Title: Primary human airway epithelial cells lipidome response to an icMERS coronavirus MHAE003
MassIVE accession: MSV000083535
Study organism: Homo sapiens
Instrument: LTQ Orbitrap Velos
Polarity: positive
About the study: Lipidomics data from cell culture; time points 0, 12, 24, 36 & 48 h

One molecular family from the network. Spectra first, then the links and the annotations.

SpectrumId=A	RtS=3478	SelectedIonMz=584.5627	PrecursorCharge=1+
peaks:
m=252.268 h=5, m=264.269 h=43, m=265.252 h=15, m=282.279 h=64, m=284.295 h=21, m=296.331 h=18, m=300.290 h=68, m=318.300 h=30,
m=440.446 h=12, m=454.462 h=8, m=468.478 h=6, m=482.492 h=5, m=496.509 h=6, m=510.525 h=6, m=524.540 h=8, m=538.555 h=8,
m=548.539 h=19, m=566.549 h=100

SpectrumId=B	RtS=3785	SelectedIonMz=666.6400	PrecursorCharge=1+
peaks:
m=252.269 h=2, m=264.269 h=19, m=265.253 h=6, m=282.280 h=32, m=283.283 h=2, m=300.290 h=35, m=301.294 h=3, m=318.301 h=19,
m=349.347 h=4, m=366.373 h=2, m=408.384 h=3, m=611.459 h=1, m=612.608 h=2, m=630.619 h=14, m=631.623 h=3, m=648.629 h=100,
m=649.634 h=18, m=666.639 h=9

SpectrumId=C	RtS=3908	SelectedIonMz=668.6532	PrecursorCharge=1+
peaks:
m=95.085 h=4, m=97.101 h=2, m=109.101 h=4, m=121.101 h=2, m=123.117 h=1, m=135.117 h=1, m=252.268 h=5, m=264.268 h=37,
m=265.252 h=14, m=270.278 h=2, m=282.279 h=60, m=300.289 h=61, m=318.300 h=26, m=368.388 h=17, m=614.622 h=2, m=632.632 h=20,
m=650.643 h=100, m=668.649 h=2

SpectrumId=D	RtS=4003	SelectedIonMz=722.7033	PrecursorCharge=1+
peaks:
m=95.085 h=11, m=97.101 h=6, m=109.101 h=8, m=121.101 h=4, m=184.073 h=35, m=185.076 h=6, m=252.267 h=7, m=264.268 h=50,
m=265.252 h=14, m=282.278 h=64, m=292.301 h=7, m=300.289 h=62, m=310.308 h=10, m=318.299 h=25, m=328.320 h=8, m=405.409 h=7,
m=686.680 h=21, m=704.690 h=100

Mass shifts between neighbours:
B to C: +2.013, +H2
A to C: +84.091, +C6H12
C to D: +54.050, +C4H6

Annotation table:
C: Peaks explained: 650.643 C42H84NO3+, 300.289 C18H38NO2+. Likely formula C42H85NO4 ([M+H]+, ion C42H86NO4+).
B: Likely formula C42H83NO4 ([M+H]+, ion C42H84NO4+).
A: Neutral losses: H2O (water) to 566.549. Tentative: Cer 36:0;O3 (C36H73NO4, [M+H]+). Only the total of carbons and double bonds is known.
D: Level 4: C46H91NO4 | [M+H]+.
